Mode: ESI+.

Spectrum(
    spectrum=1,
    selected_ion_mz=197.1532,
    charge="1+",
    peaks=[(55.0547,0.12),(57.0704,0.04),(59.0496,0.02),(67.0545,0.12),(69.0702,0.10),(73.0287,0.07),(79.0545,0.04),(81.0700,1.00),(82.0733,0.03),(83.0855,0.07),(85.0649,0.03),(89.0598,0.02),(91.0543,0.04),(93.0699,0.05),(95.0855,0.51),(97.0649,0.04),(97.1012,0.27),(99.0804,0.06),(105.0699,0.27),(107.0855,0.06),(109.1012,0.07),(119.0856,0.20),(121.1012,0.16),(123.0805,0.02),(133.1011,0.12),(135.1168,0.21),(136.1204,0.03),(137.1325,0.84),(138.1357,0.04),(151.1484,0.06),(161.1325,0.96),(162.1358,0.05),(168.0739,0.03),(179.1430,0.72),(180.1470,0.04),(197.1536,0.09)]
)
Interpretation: The ion is C12H21O2+. RT = 3.9 min.
Peak assignments: 55.0547: C4H7+ | 67.0545: C5H7+ | 69.0702: C5H9+ | 73.0287: C3H5O2+ | 79.0545: C6H7+ | 81.0700: C6H9+ | 83.0855: C6H11+ | 93.0699: C7H9+ | 95.0855: C7H11+ | 97.0649: C6H9O+ | 97.1012: C7H13+ | 99.0804: C6H11O+ (loss of C6H10O) | 105.0699: C8H9+ (loss of C4H12O2) | 107.0855: C8H11+ (loss of C4H10O2) | 109.1012: C8H13+ (loss of C4H8O2) | 119.0856: C9H11+ (loss of C3H10O2) | 121.1012: C9H13+ (loss of C3H8O2) | 133.1011: C10H13+ (loss of C2H8O2) | 135.1168: C10H15+ (loss of C2H6O2) | 137.1325: C10H17+ (loss of C2H4O2) | 151.1484: C11H19+ (loss of CH2O2) | 161.1325: C12H17+ (loss of 2 H2O) | 179.1430: C12H19O+ (loss of H2O) | 197.1536: precursor

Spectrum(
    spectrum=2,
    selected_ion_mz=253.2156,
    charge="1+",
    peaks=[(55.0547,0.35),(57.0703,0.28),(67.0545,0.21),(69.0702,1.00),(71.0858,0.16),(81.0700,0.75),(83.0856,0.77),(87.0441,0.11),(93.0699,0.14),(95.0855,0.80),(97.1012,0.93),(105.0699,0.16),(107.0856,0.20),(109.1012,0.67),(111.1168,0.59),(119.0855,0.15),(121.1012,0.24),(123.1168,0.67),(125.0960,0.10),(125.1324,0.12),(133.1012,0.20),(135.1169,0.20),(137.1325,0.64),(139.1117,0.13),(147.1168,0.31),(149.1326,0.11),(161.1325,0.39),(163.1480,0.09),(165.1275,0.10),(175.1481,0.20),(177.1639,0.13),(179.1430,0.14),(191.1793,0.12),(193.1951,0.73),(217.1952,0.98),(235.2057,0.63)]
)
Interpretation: The ion is C16H29O2+. Likely class: Fatty Acyls. RT = 3.9 min.
Peak assignments: 55.0547: C4H7+ | 57.0703: C4H9+ | 67.0545: C5H7+ | 69.0702: C5H9+ | 71.0858: C5H11+ | 81.0700: C6H9+ | 83.0856: C6H11+ | 87.0441: C4H7O2+ | 93.0699: C7H9+ | 95.0855: C7H11+ | 97.1012: C7H13+ | 105.0699: C8H9+ | 107.0856: C8H11+ | 109.1012: C8H13+ | 111.1168: C8H15+ | 119.0855: C9H11+ | 121.1012: C9H13+ | 123.1168: C9H15+ | 125.0960: C8H13O+ | 125.1324: C9H17+ | 133.1012: C10H13+ | 135.1169: C10H15+ | 137.1325: C10H17+ | 139.1117: C9H15O+ | 149.1326: C11H17+ | 163.1480: C12H19+ (loss of C4H10O2) | 165.1275: C11H17O+ (loss of C5H12O) | 175.1481: C13H19+ (loss of C3H10O2) | 177.1639: C13H21+ (loss of C3H8O2) | 179.1430: C12H19O+ (loss of C4H10O) | 191.1793: C14H23+ (loss of C2H6O2) | 193.1951: C14H25+ (loss of C2H4O2) | 217.1952: C16H25+ (loss of 2 H2O) | 235.2057: C16H27O+ (loss of H2O)

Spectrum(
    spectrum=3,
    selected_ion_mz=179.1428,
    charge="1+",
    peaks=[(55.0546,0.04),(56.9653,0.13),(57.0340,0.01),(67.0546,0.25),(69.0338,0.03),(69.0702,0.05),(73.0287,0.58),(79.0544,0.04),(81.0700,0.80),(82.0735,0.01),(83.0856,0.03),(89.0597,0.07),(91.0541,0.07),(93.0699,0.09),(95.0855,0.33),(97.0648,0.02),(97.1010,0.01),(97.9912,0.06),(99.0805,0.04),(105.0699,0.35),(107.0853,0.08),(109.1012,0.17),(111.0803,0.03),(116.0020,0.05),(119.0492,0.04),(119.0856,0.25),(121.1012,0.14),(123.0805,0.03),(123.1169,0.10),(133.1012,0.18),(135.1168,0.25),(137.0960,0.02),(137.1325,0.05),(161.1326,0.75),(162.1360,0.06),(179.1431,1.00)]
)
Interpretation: The ion is C12H19O+. Possibly an in-source product of scan 1. RT = 4.0 min.
Peak assignments: 55.0546: C4H7+ | 67.0546: C5H7+ | 69.0702: C5H9+ | 79.0544: C6H7+ | 81.0700: C6H9+ (loss of C6H10O) | 83.0856: C6H11+ (loss of C6H8O) | 91.0541: C7H7+ (loss of C5H12O) | 93.0699: C7H9+ (loss of C5H10O) | 95.0855: C7H11+ (loss of C5H8O) | 99.0805: C6H11O+ (loss of C6H8) | 105.0699: C8H9+ (loss of C4H10O) | 107.0853: C8H11+ (loss of C4H8O) | 109.1012: C8H13+ (loss of C4H6O) | 119.0856: C9H11+ (loss of C3H8O) | 121.1012: C9H13+ (loss of C3H6O) | 123.0805: C8H11O+ (loss of C4H8) | 123.1169: C9H15+ (loss of C3H4O) | 133.1012: C10H13+ (loss of C2H6O) | 135.1168: C10H15+ (loss of C2H4O) | 137.1325: C10H17+ (loss of C2H2O) | 161.1326: C12H17+ (loss of H2O) | 179.1431: precursor

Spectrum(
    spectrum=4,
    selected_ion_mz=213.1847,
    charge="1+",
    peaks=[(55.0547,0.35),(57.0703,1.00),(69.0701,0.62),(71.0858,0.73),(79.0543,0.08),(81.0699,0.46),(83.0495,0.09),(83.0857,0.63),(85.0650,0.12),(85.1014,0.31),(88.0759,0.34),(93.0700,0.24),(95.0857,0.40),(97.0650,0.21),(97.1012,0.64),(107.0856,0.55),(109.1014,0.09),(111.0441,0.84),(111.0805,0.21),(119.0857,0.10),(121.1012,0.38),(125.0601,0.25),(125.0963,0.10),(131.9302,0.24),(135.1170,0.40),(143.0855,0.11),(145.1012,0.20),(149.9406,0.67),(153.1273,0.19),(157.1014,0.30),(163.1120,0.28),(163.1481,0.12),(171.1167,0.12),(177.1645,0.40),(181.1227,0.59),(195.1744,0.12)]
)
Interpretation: The ion is C13H25O2+. RT = 4.0 min.
Peak assignments: 55.0547: C4H7+ | 57.0703: C4H9+ | 69.0701: C5H9+ | 71.0858: C5H11+ | 79.0543: C6H7+ | 81.0699: C6H9+ | 83.0495: C5H7O+ | 83.0857: C6H11+ | 85.0650: C5H9O+ | 85.1014: C6H13+ | 93.0700: C7H9+ | 95.0857: C7H11+ | 97.0650: C6H9O+ | 97.1012: C7H13+ | 107.0856: C8H11+ | 109.1014: C8H13+ | 111.0805: C7H11O+ | 125.0963: C8H13O+ (loss of C5H12O) | 135.1170: C10H15+ (loss of C3H10O2) | 153.1273: C10H17O+ (loss of C3H8O) | 163.1481: C12H19+ (loss of CH6O2) | 177.1645: C13H21+ (loss of 2 H2O) | 195.1744: C13H23O+ (loss of H2O)

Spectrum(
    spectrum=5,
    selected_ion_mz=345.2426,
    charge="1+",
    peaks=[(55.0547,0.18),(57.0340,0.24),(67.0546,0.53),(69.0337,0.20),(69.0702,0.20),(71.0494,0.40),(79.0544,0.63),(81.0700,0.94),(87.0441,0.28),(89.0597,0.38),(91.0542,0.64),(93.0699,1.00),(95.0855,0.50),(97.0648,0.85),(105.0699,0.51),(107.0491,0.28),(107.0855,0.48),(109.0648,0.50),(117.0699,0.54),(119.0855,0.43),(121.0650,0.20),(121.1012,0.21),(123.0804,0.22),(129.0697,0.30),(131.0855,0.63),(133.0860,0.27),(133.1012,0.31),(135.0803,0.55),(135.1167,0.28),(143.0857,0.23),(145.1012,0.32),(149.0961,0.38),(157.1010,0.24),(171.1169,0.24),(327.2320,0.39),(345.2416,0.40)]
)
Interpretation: The ion is C22H33O3+. RT = 4.0 min.
Peak assignments: 55.0547: C4H7+ | 57.0340: C3H5O+ | 67.0546: C5H7+ | 69.0337: C4H5O+ | 69.0702: C5H9+ | 71.0494: C4H7O+ | 79.0544: C6H7+ | 81.0700: C6H9+ | 87.0441: C4H7O2+ | 91.0542: C7H7+ | 93.0699: C7H9+ | 95.0855: C7H11+ | 97.0648: C6H9O+ | 105.0699: C8H9+ | 107.0491: C7H7O+ | 107.0855: C8H11+ | 109.0648: C7H9O+ | 117.0699: C9H9+ | 119.0855: C9H11+ | 121.0650: C8H9O+ | 121.1012: C9H13+ | 123.0804: C8H11O+ | 129.0697: C10H9+ | 131.0855: C10H11+ | 133.1012: C10H13+ | 135.0803: C9H11O+ | 135.1167: C10H15+ | 143.0857: C11H11+ | 145.1012: C11H13+ | 149.0961: C10H13O+ | 157.1010: C12H13+ | 171.1169: C13H15+ | 327.2320: C22H31O2+ (loss of H2O) | 345.2416: precursor

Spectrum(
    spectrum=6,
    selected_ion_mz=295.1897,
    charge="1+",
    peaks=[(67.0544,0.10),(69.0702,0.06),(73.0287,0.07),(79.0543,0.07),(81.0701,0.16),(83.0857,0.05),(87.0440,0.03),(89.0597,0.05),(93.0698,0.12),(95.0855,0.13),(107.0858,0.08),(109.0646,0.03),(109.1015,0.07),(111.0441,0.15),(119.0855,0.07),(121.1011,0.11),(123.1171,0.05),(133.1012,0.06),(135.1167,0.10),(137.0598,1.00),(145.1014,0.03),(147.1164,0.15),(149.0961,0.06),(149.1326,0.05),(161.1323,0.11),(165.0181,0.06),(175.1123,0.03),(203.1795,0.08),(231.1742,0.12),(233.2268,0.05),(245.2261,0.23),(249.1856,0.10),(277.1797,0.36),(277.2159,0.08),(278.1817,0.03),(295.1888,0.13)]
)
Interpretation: The ion is C17H27O4+. RT = 4.1 min.
Peak assignments: 67.0544: C5H7+ | 69.0702: C5H9+ | 73.0287: C3H5O2+ | 79.0543: C6H7+ | 81.0701: C6H9+ | 83.0857: C6H11+ | 93.0698: C7H9+ | 95.0855: C7H11+ | 107.0858: C8H11+ | 109.1015: C8H13+ | 111.0441: C6H7O2+ | 119.0855: C9H11+ | 121.1011: C9H13+ | 123.1171: C9H15+ | 133.1012: C10H13+ | 135.1167: C10H15+ | 137.0598: C8H9O2+ | 147.1164: C11H15+ | 149.0961: C10H13O+ | 149.1326: C11H17+ | 161.1323: C12H17+ | 203.1795: C15H23+ (loss of C2H4O4) | 231.1742: C16H23O+ (loss of CH2O2 + H2O) | 249.1856: C16H25O2+ (loss of CH2O2) | 277.1797: C17H25O3+ (loss of H2O) | 295.1888: precursor

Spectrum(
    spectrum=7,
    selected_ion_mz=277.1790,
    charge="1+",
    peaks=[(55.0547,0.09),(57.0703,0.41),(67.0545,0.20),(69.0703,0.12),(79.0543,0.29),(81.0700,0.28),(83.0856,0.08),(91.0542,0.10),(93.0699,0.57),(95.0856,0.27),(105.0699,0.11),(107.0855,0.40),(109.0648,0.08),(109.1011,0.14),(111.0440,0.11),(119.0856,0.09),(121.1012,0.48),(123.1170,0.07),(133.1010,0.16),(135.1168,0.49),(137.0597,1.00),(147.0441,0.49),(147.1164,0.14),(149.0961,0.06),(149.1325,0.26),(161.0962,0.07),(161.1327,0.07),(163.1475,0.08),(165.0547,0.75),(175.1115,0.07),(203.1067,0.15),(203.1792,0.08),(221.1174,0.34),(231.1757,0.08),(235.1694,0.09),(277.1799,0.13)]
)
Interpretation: The ion is C17H25O3+. RT = 4.1 min.
Peak assignments: 55.0547: C4H7+ | 57.0703: C4H9+ | 67.0545: C5H7+ | 69.0703: C5H9+ | 79.0543: C6H7+ | 81.0700: C6H9+ | 83.0856: C6H11+ | 91.0542: C7H7+ | 93.0699: C7H9+ | 95.0856: C7H11+ | 105.0699: C8H9+ | 107.0855: C8H11+ | 109.0648: C7H9O+ | 109.1011: C8H13+ | 111.0440: C6H7O2+ | 119.0856: C9H11+ | 121.1012: C9H13+ | 123.1170: C9H15+ | 133.1010: C10H13+ | 135.1168: C10H15+ | 137.0597: C8H9O2+ | 147.0441: C9H7O2+ | 147.1164: C11H15+ | 149.0961: C10H13O+ | 149.1325: C11H17+ | 161.0962: C11H13O+ | 161.1327: C12H17+ | 163.1475: C12H19+ | 165.0547: C9H9O3+ | 175.1115: C12H15O+ | 203.1067: C13H15O2+ (loss of C4H10O) | 203.1792: C15H23+ (loss of C2H2O3) | 221.1174: C13H17O3+ (loss of C4H8) | 235.1694: C15H23O2+ (loss of C2H2O) | 277.1799: precursor

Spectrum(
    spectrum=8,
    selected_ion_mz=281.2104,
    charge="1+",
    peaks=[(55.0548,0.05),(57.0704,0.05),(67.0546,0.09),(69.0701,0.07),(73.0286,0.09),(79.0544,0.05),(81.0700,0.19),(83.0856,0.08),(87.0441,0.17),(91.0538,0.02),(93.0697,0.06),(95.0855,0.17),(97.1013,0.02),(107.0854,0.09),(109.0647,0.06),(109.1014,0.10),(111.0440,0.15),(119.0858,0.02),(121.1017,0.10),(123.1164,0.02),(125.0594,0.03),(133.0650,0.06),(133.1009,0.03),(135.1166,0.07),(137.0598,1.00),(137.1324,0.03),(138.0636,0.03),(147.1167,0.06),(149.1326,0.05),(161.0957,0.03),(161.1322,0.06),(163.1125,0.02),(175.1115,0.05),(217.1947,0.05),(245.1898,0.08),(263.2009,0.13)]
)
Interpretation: The ion is C17H29O3+. RT = 4.2 min.
Peak assignments: 55.0548: C4H7+ | 57.0704: C4H9+ | 67.0546: C5H7+ | 69.0701: C5H9+ | 73.0286: C3H5O2+ | 79.0544: C6H7+ | 81.0700: C6H9+ | 83.0856: C6H11+ | 87.0441: C4H7O2+ | 93.0697: C7H9+ | 95.0855: C7H11+ | 107.0854: C8H11+ | 109.0647: C7H9O+ | 109.1014: C8H13+ | 111.0440: C6H7O2+ | 121.1017: C9H13+ | 133.0650: C9H9O+ | 135.1166: C10H15+ | 137.0598: C8H9O2+ | 147.1167: C11H15+ | 149.1326: C11H17+ | 161.1322: C12H17+ | 217.1947: C16H25+ (loss of CH2O2 + H2O) | 245.1898: C17H25O+ (loss of 2 H2O) | 263.2009: C17H27O2+ (loss of H2O)

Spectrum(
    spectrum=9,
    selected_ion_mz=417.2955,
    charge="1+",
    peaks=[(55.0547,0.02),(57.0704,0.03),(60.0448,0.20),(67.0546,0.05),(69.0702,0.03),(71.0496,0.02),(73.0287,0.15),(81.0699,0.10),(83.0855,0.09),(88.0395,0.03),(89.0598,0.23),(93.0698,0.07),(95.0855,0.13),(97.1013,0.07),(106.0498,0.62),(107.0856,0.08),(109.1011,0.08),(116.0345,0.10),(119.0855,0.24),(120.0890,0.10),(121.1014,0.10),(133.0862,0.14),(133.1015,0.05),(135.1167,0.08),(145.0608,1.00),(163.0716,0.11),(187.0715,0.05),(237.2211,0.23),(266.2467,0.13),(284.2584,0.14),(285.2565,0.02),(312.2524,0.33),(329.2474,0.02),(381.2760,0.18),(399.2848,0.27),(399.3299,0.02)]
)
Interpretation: C21H41N2O6+; most likely C21H40N2O6 as [M+H]+. No structure assigned. Likely class: Carboxylic acids and derivatives. RT = 4.2 min.
Candidates for C21H40N2O6 [M+H]+, with the chance of each: CCCCCCCCCCCCCC(O)CC(=O)NCC(=O)NC(CO)C(=O)O (in silico): 0.15 | CC(C)CCCCCCCCCCC(O)CC(=O)NCC(=O)NC(CO)C(=O)O (in silico): 0.06 | not listed: 0.79
Peak assignments: 60.0448: C2H6NO+ | 67.0546: C5H7+ | 73.0287: C3H5O2+ | 81.0699: C6H9+ | 83.0855: C6H11+ | 93.0698: C7H9+ | 95.0855: C7H11+ | 97.1013: C7H13+ | 106.0498: C3H8NO3+ | 107.0856: C8H11+ | 109.1011: C8H13+ | 116.0345: C4H6NO3+ | 119.0855: C9H11+ | 121.1014: C9H13+ | 133.1015: C10H13+ | 135.1167: C10H15+ | 145.0608: C5H9N2O3+ | 163.0716: C5H11N2O4+ | 187.0715: C7H11N2O4+ | 237.2211: C16H29O+ | 266.2467: C17H32NO+ | 284.2584: C17H34NO2+ | 312.2524: C18H34NO3+ | 381.2760: C21H37N2O4+ (loss of 2 H2O) | 399.2848: C21H39N2O5+ (loss of H2O)

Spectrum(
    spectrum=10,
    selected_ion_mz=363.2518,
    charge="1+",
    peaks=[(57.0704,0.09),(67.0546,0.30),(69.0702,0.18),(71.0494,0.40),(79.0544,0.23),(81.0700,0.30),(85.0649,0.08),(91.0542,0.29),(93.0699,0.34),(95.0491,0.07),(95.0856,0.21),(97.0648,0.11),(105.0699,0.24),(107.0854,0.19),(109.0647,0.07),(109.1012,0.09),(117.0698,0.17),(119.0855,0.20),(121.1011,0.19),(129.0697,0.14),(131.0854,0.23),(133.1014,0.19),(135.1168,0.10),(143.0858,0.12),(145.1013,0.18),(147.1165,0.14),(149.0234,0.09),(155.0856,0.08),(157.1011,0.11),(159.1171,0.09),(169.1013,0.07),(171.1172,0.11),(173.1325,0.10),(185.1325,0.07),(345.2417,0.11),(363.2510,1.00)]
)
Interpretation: The ion is C22H35O4+. RT = 4.2 min.
Peak assignments: 57.0704: C4H9+ | 67.0546: C5H7+ | 69.0702: C5H9+ | 71.0494: C4H7O+ | 79.0544: C6H7+ | 81.0700: C6H9+ | 85.0649: C5H9O+ | 91.0542: C7H7+ | 93.0699: C7H9+ | 95.0491: C6H7O+ | 95.0856: C7H11+ | 97.0648: C6H9O+ | 105.0699: C8H9+ | 107.0854: C8H11+ | 109.0647: C7H9O+ | 109.1012: C8H13+ | 117.0698: C9H9+ | 119.0855: C9H11+ | 121.1011: C9H13+ | 129.0697: C10H9+ | 131.0854: C10H11+ | 133.1014: C10H13+ | 135.1168: C10H15+ | 143.0858: C11H11+ | 145.1013: C11H13+ | 147.1165: C11H15+ | 149.0234: C8H5O3+ | 155.0856: C12H11+ | 157.1011: C12H13+ | 159.1171: C12H15+ | 169.1013: C13H13+ | 171.1172: C13H15+ | 173.1325: C13H17+ | 185.1325: C14H17+ | 345.2417: C22H33O3+ (loss of H2O) | 363.2510: precursor

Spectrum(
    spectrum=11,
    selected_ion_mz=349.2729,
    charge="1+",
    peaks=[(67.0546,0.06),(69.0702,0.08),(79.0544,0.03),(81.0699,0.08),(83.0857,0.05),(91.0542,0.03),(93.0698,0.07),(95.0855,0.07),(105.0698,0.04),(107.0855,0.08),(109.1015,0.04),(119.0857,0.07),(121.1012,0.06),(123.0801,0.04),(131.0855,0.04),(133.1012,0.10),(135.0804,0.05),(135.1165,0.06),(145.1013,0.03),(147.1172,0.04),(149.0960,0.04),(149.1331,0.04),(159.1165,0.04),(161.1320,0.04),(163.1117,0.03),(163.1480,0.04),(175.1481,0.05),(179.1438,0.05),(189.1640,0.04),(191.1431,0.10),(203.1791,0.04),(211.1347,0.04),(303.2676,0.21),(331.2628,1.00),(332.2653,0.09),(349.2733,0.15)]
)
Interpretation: The ion is C22H37O3+. RT = 4.2 min.
Peak assignments: 67.0546: C5H7+ | 69.0702: C5H9+ | 81.0699: C6H9+ | 83.0857: C6H11+ | 93.0698: C7H9+ | 95.0855: C7H11+ | 107.0855: C8H11+ | 109.1015: C8H13+ | 119.0857: C9H11+ | 121.1012: C9H13+ | 123.0801: C8H11O+ | 133.1012: C10H13+ | 135.0804: C9H11O+ | 135.1165: C10H15+ | 149.0960: C10H13O+ | 175.1481: C13H19+ | 179.1438: C12H19O+ | 191.1431: C13H19O+ | 303.2676: C21H35O+ (loss of CH2O2) | 331.2628: C22H35O2+ (loss of H2O) | 349.2733: precursor

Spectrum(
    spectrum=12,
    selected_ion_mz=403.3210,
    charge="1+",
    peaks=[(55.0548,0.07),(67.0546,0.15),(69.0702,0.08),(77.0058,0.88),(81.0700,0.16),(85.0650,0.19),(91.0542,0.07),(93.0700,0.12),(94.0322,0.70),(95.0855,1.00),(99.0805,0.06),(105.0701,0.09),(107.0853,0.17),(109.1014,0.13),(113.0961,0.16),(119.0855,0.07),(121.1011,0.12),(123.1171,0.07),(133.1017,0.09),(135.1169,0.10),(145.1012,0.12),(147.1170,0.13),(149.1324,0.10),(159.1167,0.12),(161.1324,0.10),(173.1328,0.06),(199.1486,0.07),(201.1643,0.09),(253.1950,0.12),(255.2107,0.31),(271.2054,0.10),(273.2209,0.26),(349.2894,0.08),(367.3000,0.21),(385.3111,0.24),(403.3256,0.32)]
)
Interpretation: The ion is C26H43O3+. RT = 4.2 min.
Peak assignments: 55.0548: C4H7+ | 67.0546: C5H7+ | 69.0702: C5H9+ | 81.0700: C6H9+ | 85.0650: C5H9O+ | 91.0542: C7H7+ | 93.0700: C7H9+ | 95.0855: C7H11+ | 99.0805: C6H11O+ | 105.0701: C8H9+ | 107.0853: C8H11+ | 109.1014: C8H13+ | 113.0961: C7H13O+ | 119.0855: C9H11+ | 121.1011: C9H13+ | 123.1171: C9H15+ | 133.1017: C10H13+ | 135.1169: C10H15+ | 145.1012: C11H13+ | 147.1170: C11H15+ | 149.1324: C11H17+ | 159.1167: C12H15+ | 161.1324: C12H17+ | 173.1328: C13H17+ | 199.1486: C15H19+ | 201.1643: C15H21+ | 255.2107: C19H27+ | 271.2054: C19H27O+ | 273.2209: C19H29O+ | 349.2894: C26H37+ (loss of 3 H2O) | 367.3000: C26H39O+ (loss of 2 H2O) | 385.3111: C26H41O2+ (loss of H2O)

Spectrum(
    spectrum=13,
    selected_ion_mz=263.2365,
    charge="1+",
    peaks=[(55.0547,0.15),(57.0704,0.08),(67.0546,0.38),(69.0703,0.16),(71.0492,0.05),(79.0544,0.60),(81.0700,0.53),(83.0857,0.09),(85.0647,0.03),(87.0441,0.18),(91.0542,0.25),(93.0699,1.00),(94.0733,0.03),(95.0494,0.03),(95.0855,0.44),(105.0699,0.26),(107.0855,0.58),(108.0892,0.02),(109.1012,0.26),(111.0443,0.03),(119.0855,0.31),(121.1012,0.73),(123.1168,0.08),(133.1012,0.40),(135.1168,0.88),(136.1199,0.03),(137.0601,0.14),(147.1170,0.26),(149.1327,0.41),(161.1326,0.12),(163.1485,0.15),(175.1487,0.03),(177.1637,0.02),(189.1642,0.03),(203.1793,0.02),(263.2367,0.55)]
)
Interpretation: The ion is C18H31O+. RT = 4.3 min.
Peak assignments: 55.0547: C4H7+ | 57.0704: C4H9+ | 67.0546: C5H7+ | 69.0703: C5H9+ | 71.0492: C4H7O+ | 79.0544: C6H7+ | 81.0700: C6H9+ | 83.0857: C6H11+ | 91.0542: C7H7+ | 93.0699: C7H9+ | 95.0855: C7H11+ | 105.0699: C8H9+ | 107.0855: C8H11+ | 109.1012: C8H13+ | 119.0855: C9H11+ | 121.1012: C9H13+ | 123.1168: C9H15+ | 133.1012: C10H13+ | 135.1168: C10H15+ | 147.1170: C11H15+ | 149.1327: C11H17+ | 161.1326: C12H17+ | 163.1485: C12H19+ | 263.2367: precursor

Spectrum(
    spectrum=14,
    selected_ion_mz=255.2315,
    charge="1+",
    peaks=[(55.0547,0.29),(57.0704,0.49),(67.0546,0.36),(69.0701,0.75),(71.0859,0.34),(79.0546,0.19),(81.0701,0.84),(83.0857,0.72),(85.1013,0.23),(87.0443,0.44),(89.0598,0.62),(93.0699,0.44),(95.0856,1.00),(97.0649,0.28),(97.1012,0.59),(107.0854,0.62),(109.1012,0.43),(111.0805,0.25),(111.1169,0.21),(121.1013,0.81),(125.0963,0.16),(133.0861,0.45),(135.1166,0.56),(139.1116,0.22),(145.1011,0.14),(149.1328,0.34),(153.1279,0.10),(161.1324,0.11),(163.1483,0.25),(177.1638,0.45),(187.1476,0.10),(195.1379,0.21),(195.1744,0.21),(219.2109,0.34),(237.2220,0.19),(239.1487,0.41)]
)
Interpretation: The ion is C16H31O2+. Likely class: Fatty Acyls. RT = 4.3 min.
Peak assignments: 55.0547: C4H7+ | 57.0704: C4H9+ | 67.0546: C5H7+ | 69.0701: C5H9+ | 71.0859: C5H11+ | 79.0546: C6H7+ | 81.0701: C6H9+ | 83.0857: C6H11+ | 85.1013: C6H13+ | 87.0443: C4H7O2+ | 93.0699: C7H9+ | 95.0856: C7H11+ | 97.0649: C6H9O+ | 97.1012: C7H13+ | 107.0854: C8H11+ | 109.1012: C8H13+ | 111.0805: C7H11O+ | 111.1169: C8H15+ | 121.1013: C9H13+ | 125.0963: C8H13O+ | 135.1166: C10H15+ | 139.1116: C9H15O+ | 153.1279: C10H17O+ | 177.1638: C13H21+ (loss of C3H10O2) | 195.1744: C13H23O+ (loss of C3H8O) | 219.2109: C16H27+ (loss of 2 H2O) | 237.2220: C16H29O+ (loss of H2O)

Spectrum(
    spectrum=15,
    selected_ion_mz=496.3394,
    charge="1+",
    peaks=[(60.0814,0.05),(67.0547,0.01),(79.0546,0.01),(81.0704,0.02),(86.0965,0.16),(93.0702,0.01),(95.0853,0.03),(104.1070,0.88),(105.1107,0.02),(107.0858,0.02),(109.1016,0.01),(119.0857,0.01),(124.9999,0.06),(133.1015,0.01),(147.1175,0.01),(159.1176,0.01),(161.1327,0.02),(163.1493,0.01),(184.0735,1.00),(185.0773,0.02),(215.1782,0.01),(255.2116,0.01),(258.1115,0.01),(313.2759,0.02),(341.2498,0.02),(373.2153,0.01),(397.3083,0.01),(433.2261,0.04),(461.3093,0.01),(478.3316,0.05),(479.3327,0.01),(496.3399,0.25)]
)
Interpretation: Fragments are those of a lysophosphatidylcholine. Mass fits LPC 16:0, C24H50NO7P, as [M+H]+. Branching and the place of the chain on the backbone are not determined. RT = 4.3 min.
Peak assignments: 60.0814: C3H10N+ | 86.0965: C5H12N+ | 104.1070: C5H14NO+ | 124.9999: C2H6O4P+ | 184.0735: C5H15NO4P+ | 496.3399: precursor

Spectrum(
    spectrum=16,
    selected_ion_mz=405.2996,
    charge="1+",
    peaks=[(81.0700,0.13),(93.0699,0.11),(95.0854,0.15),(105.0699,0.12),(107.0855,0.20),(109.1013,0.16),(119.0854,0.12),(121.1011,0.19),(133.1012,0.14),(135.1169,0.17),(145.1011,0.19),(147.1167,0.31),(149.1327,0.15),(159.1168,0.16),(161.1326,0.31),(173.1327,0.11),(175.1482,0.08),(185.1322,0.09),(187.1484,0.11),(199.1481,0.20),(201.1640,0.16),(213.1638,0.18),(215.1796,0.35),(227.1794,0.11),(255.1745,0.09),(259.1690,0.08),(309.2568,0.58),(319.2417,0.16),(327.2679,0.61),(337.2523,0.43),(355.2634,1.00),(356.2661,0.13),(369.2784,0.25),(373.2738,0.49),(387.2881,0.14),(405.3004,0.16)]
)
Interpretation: Level 2: methyl (3alpha)-3-hydroxy-12-oxocholan-24-oate | C25H40O4 | [M+H]+ | COC(=O)CCC(C)C1CCC2C3CCC4CC(O)CCC4(C)C3CC(=O)C12C. (Steroids and steroid derivatives). RT = 4.4 min.
Peak assignments: 81.0700: C6H9+ | 93.0699: C7H9+ | 95.0854: C7H11+ | 105.0699: C8H9+ | 107.0855: C8H11+ | 109.1013: C8H13+ | 119.0854: C9H11+ | 121.1011: C9H13+ | 133.1012: C10H13+ | 135.1169: C10H15+ | 145.1011: C11H13+ | 147.1167: C11H15+ | 149.1327: C11H17+ | 159.1168: C12H15+ | 161.1326: C12H17+ | 173.1327: C13H17+ | 175.1482: C13H19+ | 185.1322: C14H17+ | 187.1484: C14H19+ | 199.1481: C15H19+ | 201.1640: C15H21+ | 213.1638: C16H21+ | 215.1796: C16H23+ | 227.1794: C17H23+ | 259.1690: C17H23O2+ | 309.2568: C23H33+ (loss of C2H8O4) | 319.2417: C24H31+ (loss of CH10O4) | 327.2679: C23H35O+ (loss of C2H6O3) | 337.2523: C24H33O+ (loss of CH8O3) | 355.2634: C24H35O2+ (loss of CH6O2) | 369.2784: C25H37O2+ (loss of 2 H2O) | 373.2738: C24H37O3+ (loss of CH4O) | 387.2881: C25H39O3+ (loss of H2O) | 405.3004: precursor

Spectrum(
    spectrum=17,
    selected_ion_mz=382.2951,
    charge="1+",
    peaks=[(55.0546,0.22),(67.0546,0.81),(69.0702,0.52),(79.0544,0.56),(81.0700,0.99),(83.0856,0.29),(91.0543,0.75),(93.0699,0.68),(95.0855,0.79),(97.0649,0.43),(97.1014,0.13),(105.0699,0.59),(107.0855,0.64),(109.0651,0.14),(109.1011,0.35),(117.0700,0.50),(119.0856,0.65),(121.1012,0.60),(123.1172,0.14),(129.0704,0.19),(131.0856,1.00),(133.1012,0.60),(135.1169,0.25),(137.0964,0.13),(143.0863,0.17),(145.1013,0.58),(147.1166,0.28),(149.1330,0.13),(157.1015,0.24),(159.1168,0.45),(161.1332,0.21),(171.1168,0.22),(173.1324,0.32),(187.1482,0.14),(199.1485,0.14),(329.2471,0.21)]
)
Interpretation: C22H40NO4+; most likely C22H36O4 as [M+NH4]+. No structure assigned. RT = 4.4 min.
Peak assignments: 55.0546: C4H7+ | 67.0546: C5H7+ | 69.0702: C5H9+ | 79.0544: C6H7+ | 81.0700: C6H9+ | 83.0856: C6H11+ | 91.0543: C7H7+ | 93.0699: C7H9+ | 95.0855: C7H11+ | 97.0649: C6H9O+ | 97.1014: C7H13+ | 105.0699: C8H9+ | 107.0855: C8H11+ | 109.0651: C7H9O+ | 109.1011: C8H13+ | 117.0700: C9H9+ | 119.0856: C9H11+ | 121.1012: C9H13+ | 123.1172: C9H15+ | 129.0704: C10H9+ | 131.0856: C10H11+ | 133.1012: C10H13+ | 135.1169: C10H15+ | 137.0964: C9H13O+ | 143.0863: C11H11+ | 145.1013: C11H13+ | 147.1166: C11H15+ | 149.1330: C11H17+ | 157.1015: C12H13+ | 159.1168: C12H15+ | 161.1332: C12H17+ | 171.1168: C13H15+ | 173.1324: C13H17+ | 187.1482: C14H19+ | 199.1485: C15H19+ | 329.2471: C22H33O2+ (loss of 2 H2O + NH3)

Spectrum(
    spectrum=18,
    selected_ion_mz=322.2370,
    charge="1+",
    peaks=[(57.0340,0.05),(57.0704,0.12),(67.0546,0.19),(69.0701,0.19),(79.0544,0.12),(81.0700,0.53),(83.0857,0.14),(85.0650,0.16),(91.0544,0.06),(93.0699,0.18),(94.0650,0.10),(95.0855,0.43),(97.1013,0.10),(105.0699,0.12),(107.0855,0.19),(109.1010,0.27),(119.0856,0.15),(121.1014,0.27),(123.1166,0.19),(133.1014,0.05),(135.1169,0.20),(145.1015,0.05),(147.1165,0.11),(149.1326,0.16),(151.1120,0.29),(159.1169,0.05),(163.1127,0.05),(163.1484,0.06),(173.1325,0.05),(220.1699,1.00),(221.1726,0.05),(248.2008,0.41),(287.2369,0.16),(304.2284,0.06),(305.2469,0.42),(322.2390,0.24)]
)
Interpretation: The ion is C19H32NO3+. RT = 4.4 min.
Peak assignments: 57.0340: C3H5O+ | 57.0704: C4H9+ | 67.0546: C5H7+ | 69.0701: C5H9+ | 79.0544: C6H7+ | 81.0700: C6H9+ | 83.0857: C6H11+ | 85.0650: C5H9O+ | 91.0544: C7H7+ | 93.0699: C7H9+ | 95.0855: C7H11+ | 97.1013: C7H13+ | 105.0699: C8H9+ | 107.0855: C8H11+ | 109.1010: C8H13+ | 119.0856: C9H11+ | 121.1014: C9H13+ | 123.1166: C9H15+ | 133.1014: C10H13+ | 135.1169: C10H15+ | 145.1015: C11H13+ | 147.1165: C11H15+ | 149.1326: C11H17+ | 151.1120: C10H15O+ | 159.1169: C12H15+ | 163.1127: C11H15O+ | 163.1484: C12H19+ | 173.1325: C13H17+ | 220.1699: C14H22NO+ | 248.2008: C16H26NO+ (loss of C3H6O2) | 304.2284: C19H30NO2+ (loss of H2O) | 322.2390: precursor

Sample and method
Source given for the study: environmental samples
Instrument: Q Exactive
Preparation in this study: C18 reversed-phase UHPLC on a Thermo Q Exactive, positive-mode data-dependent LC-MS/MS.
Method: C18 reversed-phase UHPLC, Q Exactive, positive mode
Data set: EMP 500 Metabolomics
Keywords: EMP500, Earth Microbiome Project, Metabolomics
